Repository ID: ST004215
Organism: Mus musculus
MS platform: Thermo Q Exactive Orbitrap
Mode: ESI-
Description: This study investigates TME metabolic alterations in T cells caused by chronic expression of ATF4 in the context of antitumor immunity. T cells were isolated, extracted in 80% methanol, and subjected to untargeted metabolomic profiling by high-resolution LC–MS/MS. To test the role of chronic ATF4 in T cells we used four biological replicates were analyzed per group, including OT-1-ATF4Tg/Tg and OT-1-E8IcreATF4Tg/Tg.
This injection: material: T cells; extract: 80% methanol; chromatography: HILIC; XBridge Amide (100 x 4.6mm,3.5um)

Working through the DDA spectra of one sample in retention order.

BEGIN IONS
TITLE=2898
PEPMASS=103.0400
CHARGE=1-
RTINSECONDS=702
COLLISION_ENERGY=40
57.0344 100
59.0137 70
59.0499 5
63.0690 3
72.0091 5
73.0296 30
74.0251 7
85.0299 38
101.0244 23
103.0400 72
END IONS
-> The ion is C4H7O3-.
Peak formulas, by exact mass: 57.0344 = C3H5O- (CH2O2 lost); 59.0137 = C2H3O2- (C2H4O lost); 59.0499 = C3H7O- (CO2 lost); 73.0296 = C3H5O2- (CH2O lost); 85.0299 = C4H5O2- (H2O lost); 103.0400 = C4H7O3- precursor

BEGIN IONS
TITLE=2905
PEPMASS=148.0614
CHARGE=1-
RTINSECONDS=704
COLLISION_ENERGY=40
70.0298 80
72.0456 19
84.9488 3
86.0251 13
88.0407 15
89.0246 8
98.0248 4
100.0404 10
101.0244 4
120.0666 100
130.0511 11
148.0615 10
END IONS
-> The ion is C5H10NO4-.
Peak formulas, by exact mass: 70.0298 = C3H4NO- (C2H6O3 lost); 72.0456 = C3H6NO- (C2H4O3 lost); 86.0251 = C3H4NO2- (C2H6O2 lost); 88.0407 = C3H6NO2- (C2H4O2 lost); 89.0246 = C3H5O3- (C2H5NO lost); 100.0404 = C4H6NO2- (CH4O2 lost); 120.0666 = C4H10NO3- (CO lost); 130.0511 = C5H8NO3- (H2O lost); 148.0615 = C5H10NO4- precursor

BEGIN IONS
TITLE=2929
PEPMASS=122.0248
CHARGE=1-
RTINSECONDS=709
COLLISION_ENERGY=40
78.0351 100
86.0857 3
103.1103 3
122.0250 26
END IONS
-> Ion C6H4NO2-, likely [M-H]- of C6H5NO2; structure open.
Candidates for C6H5NO2 [M-H]-, with the chance of each: nicotinic acid, O=C(O)c1cccnc1, p=41%; Isonicotinic acid, O=C(O)c1ccncc1, p=9%; not listed, p=50%
Peak formulas, by exact mass: 78.0351 = C5H4N- (CO2 lost); 122.0250 = C6H4NO2- precursor

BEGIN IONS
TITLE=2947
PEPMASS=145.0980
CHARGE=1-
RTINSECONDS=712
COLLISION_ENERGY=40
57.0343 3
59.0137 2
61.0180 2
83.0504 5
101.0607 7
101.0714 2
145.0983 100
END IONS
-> The ion is C6H13N2O2-. Likely class: Carboxylic acids and derivatives.
Peak formulas, by exact mass: 57.0343 = C3H5O- (C3H8N2O lost); 59.0137 = C2H3O2- (C4H10N2 lost); 83.0504 = C5H7O- (CH6N2O lost); 101.0607 = C5H9O2- (CH4N2 lost); 101.0714 = C4H9N2O- (C2H4O lost); 145.0983 = C6H13N2O2- precursor

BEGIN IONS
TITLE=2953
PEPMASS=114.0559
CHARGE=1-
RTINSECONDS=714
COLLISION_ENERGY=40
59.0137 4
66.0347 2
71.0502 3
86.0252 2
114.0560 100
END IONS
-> Ion C5H8NO2-, likely [M-H]- of C5H9NO2; structure open.
Peak formulas, by exact mass: 59.0137 = C2H3O2- (C3H5N lost); 66.0347 = C4H4N- (CH4O2 lost); 71.0502 = C4H7O- (HNCO lost); 86.0252 = C3H4NO2- (C2H4 lost); 114.0560 = C5H8NO2- precursor
